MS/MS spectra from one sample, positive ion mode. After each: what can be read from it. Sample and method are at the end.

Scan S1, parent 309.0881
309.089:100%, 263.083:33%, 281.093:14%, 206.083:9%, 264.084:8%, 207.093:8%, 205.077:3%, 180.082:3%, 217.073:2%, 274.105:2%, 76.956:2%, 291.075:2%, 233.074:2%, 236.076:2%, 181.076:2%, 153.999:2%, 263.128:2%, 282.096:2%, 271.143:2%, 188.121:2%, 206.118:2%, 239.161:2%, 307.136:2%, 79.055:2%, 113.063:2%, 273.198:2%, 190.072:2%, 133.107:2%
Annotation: Likely formula C17H12N2O4 ([M+H]+, ion C17H13N2O4+). Class: Harmala alkaloids. Retention time: 5.0 min.
Structure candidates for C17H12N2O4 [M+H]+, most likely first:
52% Flazin, O=C(O)c1cc2c([nH]c3ccccc32)c(-c2ccc(CO)o2)n1
48% none of these
Annotated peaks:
m/z 79.055 C6H7+
m/z 180.082 C13H10N+
m/z 181.076 C12H9N2+
m/z 205.077 C14H9N2+
m/z 207.093 C14H11N2+
m/z 233.074 C15H9N2O+ (C2H4O3 lost)
m/z 263.083 C16H11N2O2+ (CH2O2 lost)
m/z 281.093 C16H13N2O3+ (CO lost)
m/z 309.089 precursor

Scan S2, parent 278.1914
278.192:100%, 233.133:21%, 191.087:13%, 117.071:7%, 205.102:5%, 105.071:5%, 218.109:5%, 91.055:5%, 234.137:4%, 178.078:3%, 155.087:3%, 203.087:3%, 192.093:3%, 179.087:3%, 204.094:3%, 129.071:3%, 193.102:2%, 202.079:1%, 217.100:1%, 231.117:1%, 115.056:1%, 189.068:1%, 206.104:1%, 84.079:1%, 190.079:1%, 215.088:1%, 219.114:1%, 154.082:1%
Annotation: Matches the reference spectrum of Amitriptyline. Formula C20H23N, ion [M+H]+, structure CN(C)CCC=C1c2ccccc2CCc2ccccc21. Class: Benzenoids / Dibenzocycloheptenes. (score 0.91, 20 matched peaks). Retention time: 5.7 min.
Annotated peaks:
m/z 91.055 C7H7+ benzyl/tropylium
m/z 105.071 C8H9+
m/z 115.056 C9H7+
m/z 117.071 C9H9+
m/z 129.071 C10H9+
m/z 155.087 C12H11+
m/z 179.087 C14H11+ (C6H13N lost)
m/z 191.087 C15H11+ (C5H13N lost)
m/z 193.102 C15H13+ (C5H11N lost)
m/z 205.102 C16H13+ from *C=C1c2ccccc2CCc2ccccc21
m/z 233.133 C18H17+ (C2H7N lost)
m/z 278.192 precursor

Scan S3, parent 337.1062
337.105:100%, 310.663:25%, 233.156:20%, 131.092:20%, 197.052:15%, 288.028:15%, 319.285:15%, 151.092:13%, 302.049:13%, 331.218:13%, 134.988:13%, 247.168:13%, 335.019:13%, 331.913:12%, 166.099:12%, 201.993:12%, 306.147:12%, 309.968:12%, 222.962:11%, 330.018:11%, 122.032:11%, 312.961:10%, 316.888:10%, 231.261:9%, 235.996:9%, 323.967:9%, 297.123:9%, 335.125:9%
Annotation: Not annotated. Retention time: 5.7 min.

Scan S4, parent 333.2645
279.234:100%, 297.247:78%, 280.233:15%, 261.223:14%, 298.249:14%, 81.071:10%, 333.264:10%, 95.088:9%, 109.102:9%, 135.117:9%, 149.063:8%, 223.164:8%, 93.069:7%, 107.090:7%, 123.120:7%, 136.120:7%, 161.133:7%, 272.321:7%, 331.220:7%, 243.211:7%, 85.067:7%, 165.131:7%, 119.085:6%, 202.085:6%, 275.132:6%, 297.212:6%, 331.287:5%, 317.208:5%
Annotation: Likely formula C18H36O5 ([M+H]+, ion C18H37O5+). Class: Fatty Acyls. Retention time: 5.8 min.
Annotated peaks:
m/z 81.071 C6H9+
m/z 109.102 C8H13+
m/z 135.117 C10H15+
m/z 161.133 C12H17+
m/z 243.211 C18H27+ (H10O5 lost)
m/z 261.223 C18H29O+ (H8O4 lost)
m/z 279.234 C18H31O2+ (3 H2O lost)
m/z 297.247 C18H33O3+ (2 H2O lost)
m/z 333.264 precursor

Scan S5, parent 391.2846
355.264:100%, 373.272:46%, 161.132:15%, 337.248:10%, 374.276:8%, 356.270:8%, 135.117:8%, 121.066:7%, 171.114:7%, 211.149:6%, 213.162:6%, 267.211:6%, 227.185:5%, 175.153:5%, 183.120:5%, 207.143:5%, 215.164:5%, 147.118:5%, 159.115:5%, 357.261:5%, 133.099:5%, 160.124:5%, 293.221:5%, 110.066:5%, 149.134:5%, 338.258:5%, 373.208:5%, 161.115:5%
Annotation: Composition C24H39O4+; not identified further. Class: Steroids and steroid derivatives. Retention time: 6.0 min.
Annotated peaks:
m/z 121.066 C8H9O+
m/z 135.117 C10H15+
m/z 147.118 C11H15+
m/z 149.134 C11H17+
m/z 211.149 C16H19+
m/z 355.264 C24H35O2+ (2 H2O lost)

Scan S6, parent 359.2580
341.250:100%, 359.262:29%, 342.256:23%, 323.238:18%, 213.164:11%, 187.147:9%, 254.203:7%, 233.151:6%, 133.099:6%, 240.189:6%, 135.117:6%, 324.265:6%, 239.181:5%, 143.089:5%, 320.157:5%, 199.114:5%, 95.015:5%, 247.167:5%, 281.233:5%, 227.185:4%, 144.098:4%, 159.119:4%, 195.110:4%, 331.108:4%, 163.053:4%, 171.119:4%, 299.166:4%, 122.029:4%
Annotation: Composition C23H35O3+; not identified further. Retention time: 6.0 min.
Annotated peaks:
m/z 95.015 C5H3O2+
m/z 135.117 C10H15+
m/z 159.119 C12H15+
m/z 199.114 C14H15O+
m/z 213.164 C16H21+
m/z 239.181 C18H23+
m/z 323.238 C23H31O+ (2 H2O lost)
m/z 341.250 C23H33O2+ (H2O lost)
m/z 359.262 precursor

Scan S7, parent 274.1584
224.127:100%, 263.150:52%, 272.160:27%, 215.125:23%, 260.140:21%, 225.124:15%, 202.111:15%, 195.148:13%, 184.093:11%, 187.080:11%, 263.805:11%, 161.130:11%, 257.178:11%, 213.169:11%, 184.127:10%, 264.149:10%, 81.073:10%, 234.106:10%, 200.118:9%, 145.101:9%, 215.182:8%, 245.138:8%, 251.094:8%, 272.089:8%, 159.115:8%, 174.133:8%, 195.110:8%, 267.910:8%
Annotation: Unassigned. Retention time: 6.2 min.

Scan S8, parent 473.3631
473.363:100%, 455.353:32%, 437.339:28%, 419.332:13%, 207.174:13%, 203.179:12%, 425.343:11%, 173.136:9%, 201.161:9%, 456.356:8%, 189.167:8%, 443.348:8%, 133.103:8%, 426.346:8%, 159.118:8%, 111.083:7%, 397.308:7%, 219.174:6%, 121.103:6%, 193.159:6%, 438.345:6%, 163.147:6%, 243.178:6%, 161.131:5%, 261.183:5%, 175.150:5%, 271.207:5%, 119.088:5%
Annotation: Composition C30H49O4+; not identified further. Retention time: 6.6 min.
Annotated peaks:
m/z 121.103 C9H13+
m/z 133.103 C10H13+
m/z 159.118 C12H15+
m/z 175.150 C13H19+
m/z 193.159 C13H21O+
m/z 207.174 C14H23O+
m/z 219.174 C15H23O+
m/z 243.178 C17H23O+
m/z 271.207 C19H27O+
m/z 419.332 C30H43O+ (3 H2O lost)
m/z 425.343 C29H45O2+ (CH4O2 lost)
m/z 455.353 C30H47O3+ (H2O lost)
m/z 473.363 precursor

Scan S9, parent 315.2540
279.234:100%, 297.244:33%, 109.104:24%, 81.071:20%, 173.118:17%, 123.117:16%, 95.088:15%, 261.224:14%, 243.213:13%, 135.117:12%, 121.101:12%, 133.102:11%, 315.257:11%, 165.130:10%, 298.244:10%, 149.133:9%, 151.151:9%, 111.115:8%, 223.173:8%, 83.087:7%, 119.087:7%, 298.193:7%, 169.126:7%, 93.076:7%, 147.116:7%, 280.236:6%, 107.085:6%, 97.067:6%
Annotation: Composition C18H35O4+; not identified further. Retention time: 7.0 min.
Annotated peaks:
m/z 81.071 C6H9+
m/z 119.087 C9H11+
m/z 121.101 C9H13+
m/z 123.117 C9H15+
m/z 133.102 C10H13+
m/z 135.117 C10H15+
m/z 149.133 C11H17+
m/z 173.118 C9H17O3+
m/z 243.213 C18H27+ (H8O4 lost)
m/z 261.224 C18H29O+ (3 H2O lost)
m/z 279.234 C18H31O2+ (2 H2O lost)
m/z 297.244 C18H33O3+ (H2O lost)
m/z 315.257 precursor

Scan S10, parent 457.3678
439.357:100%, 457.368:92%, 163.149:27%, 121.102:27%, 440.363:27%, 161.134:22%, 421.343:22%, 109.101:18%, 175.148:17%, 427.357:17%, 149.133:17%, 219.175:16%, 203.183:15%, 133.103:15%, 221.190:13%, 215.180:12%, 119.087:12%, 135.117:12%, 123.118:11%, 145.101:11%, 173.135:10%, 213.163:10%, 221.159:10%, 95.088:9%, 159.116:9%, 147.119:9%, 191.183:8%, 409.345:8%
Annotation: Likely formula C30H48O3 ([M+H]+, ion C30H49O3+). Retention time: 7.0 min.
Annotated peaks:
m/z 109.101 C8H13+
m/z 119.087 C9H11+
m/z 121.102 C9H13+
m/z 123.118 C9H15+
m/z 133.103 C10H13+
m/z 135.117 C10H15+
m/z 145.101 C11H13+
m/z 147.119 C11H15+
m/z 149.133 C11H17+
m/z 161.134 C12H17+
m/z 163.149 C12H19+
m/z 173.135 C13H17+
m/z 175.148 C13H19+
m/z 215.180 C16H23+
m/z 219.175 C15H23O+
m/z 221.190 C15H25O+
m/z 427.357 C29H47O2+ (CH2O lost)
m/z 439.357 C30H47O2+ (H2O lost)
m/z 457.368 precursor

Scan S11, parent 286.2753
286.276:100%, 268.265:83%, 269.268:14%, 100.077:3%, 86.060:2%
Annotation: Likely formula C17H35NO2 ([M+H]+, ion C17H36NO2+). Retention time: 7.1 min.
Annotated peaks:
m/z 268.265 C17H34NO+ (H2O lost)
m/z 286.276 precursor

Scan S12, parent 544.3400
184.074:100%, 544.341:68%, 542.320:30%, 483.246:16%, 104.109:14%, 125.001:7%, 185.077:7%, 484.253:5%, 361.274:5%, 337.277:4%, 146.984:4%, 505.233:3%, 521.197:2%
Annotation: Lipid LPC 20:4 (C28H50NO7P, [M+H]+); chains and positions are not fixed. Retention time: 7.9 min.
Annotated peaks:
m/z 104.109 C5H14NO+
m/z 125.001 C2H6O4P+
m/z 184.074 C5H15NO4P+
m/z 337.277 C21H37O3+
m/z 361.274 C23H37O3+
m/z 544.341 precursor

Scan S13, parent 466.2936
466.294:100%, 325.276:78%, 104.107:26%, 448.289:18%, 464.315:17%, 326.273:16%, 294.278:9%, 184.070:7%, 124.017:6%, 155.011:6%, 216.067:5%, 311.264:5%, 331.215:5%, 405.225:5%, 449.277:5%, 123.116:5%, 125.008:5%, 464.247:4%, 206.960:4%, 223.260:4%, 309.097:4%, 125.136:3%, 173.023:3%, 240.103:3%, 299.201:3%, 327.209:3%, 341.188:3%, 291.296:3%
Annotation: Composition C22H45NO7P+; not identified further. Class: Glycerophospholipids. Retention time: 8.0 min.
Annotated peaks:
m/z 104.107 C5H14NO+
m/z 124.017 C2H7NO3P+
m/z 155.011 C3H8O5P+
m/z 173.023 C3H10O6P+
m/z 325.276 C20H37O3+
m/z 326.273 C19H36NO3+
m/z 448.289 C22H43NO6P+ (H2O lost)
m/z 466.294 precursor

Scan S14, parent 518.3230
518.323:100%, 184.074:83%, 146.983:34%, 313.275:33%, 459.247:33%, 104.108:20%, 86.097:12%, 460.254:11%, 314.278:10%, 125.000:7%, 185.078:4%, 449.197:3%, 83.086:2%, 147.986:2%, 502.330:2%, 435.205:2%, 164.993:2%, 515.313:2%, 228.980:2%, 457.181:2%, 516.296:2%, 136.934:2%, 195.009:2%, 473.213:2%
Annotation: Composition C24H50NNaO7P+; not identified further. Class: Glycerophospholipids. Retention time: 8.1 min.
Annotated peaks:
m/z 86.097 C5H12N+
m/z 104.108 C5H14NO+
m/z 146.983 C2H5NaO4P+
m/z 313.275 C19H37O3+
m/z 518.323 precursor

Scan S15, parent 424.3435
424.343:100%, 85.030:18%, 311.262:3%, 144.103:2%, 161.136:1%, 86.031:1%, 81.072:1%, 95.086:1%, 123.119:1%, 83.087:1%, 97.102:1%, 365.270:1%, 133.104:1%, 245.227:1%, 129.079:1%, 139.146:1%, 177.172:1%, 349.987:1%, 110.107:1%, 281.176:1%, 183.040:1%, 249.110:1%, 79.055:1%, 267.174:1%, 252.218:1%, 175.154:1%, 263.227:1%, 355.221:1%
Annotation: acylcarnitine; CAR 18:2; C25H45NO4; [M+H]+. Retention time: 8.3 min.
Annotated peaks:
m/z 81.072 C6H9+
m/z 83.087 C6H11+
m/z 85.030 C4H5O2+
m/z 95.086 C7H11+
m/z 97.102 C7H13+
m/z 144.103 C7H14NO2+
m/z 245.227 C18H29+
m/z 311.262 C19H35O3+
m/z 365.270 C22H37O4+ (C3H9N lost)
m/z 424.343 precursor

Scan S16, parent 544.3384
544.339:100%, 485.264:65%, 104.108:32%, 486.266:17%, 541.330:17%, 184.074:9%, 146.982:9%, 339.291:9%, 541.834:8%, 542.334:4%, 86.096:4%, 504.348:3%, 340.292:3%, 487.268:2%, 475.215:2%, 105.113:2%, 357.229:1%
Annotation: Tentative: LPC 18:1 (C26H52NO7P, [M+Na]+). Compound class: lysophosphatidylcholine. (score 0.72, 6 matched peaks). Retention time: 8.4 min.
Annotated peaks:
m/z 86.096 C5H12N+
m/z 104.108 C5H14NO+
m/z 146.982 C2H5NaO4P+
m/z 485.264 C23H43NaO7P+ (C3H9N lost)

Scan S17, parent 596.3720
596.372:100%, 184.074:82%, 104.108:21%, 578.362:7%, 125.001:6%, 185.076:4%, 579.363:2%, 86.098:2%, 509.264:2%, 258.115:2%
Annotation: Lipid: LPC 24:6 (C32H54NO7P, [M+H]+). The chain is known only by its carbons and double bonds. Retention time: 8.5 min.
Annotated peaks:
m/z 104.108 C5H14NO+
m/z 125.001 C2H6O4P+
m/z 184.074 C5H15NO4P+
m/z 578.362 C32H53NO6P+ (H2O lost)
m/z 596.372 precursor

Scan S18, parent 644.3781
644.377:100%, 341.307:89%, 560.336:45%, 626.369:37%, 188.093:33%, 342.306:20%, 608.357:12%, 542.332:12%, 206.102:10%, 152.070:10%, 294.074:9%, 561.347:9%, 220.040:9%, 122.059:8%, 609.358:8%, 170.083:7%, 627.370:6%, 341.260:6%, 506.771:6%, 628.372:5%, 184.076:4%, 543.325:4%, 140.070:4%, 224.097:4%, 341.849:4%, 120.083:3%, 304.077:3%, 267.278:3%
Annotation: Likely formula C29H58NO12P ([M+H]+, ion C29H59NO12P+). Class: Glycerophospholipids. Retention time: 8.7 min.
Structure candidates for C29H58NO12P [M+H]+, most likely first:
29% CCCCCCCCCCCCCCCCCC(=O)OCC(O)COP(=O)(O)OCCNCC1(O)OCC(O)C(O)C1O
17% CCCCCCCCCCCCCCCCCC(=O)OC(CO)COP(=O)(O)OCCNCC1(O)OCC(O)C(O)C1O
54% none of these
Annotated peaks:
m/z 152.070 C8H10NO2+
m/z 170.083 C8H12NO3+
m/z 184.076 C12H10NO+
m/z 188.093 C8H14NO4+
m/z 206.102 C8H16NO5+
m/z 294.074 C10H17NO7P+
m/z 341.307 C21H41O3+
m/z 560.336 C28H51NO8P+ (CH8O4 lost)
m/z 608.357 C29H55NO10P+ (2 H2O lost)
m/z 626.369 C29H57NO11P+ (H2O lost)
m/z 644.377 precursor

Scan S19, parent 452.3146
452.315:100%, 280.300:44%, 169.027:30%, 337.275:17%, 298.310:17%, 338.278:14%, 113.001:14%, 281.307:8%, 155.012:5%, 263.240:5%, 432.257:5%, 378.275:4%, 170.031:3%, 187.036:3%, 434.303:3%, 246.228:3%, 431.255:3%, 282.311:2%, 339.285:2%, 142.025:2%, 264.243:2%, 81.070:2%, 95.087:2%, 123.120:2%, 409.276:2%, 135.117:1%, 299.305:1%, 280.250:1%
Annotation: Likely formula C22H46NO6P ([M+H]+, ion C22H47NO6P+). Class: Glycerophospholipids. Retention time: 8.8 min.
Annotated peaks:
m/z 81.070 C6H9+
m/z 113.001 CH6O4P+
m/z 155.012 C3H8O5P+
m/z 169.027 C4H10O5P+
m/z 280.300 C19H38N+
m/z 298.310 C19H40NO+
m/z 337.275 C21H37O3+
m/z 434.303 C22H45NO5P+ (H2O lost)
m/z 452.315 precursor

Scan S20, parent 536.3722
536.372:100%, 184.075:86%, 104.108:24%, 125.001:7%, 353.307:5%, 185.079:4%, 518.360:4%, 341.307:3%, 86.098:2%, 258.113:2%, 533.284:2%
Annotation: [M+H]+ of LPC 19:1, C27H54NO7P (rule-based lipid annotation). Retention time: 8.8 min.
Annotated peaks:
m/z 104.108 C5H14NO+
m/z 125.001 C2H6O4P+
m/z 184.075 C5H15NO4P+
m/z 353.307 C22H41O3+
m/z 536.372 precursor

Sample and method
Organism or sample type: Mus musculus
Acquired on: Bruker impact HD (Q-TOF)
Preparation in this study: Untargeted LC-MS/MS on a Bruker impact HD Q-TOF of extracts from maternal and fetal tissues, serum, urine, feces and cecal content.
Material: colon
Time: embryonic day 17.5
Data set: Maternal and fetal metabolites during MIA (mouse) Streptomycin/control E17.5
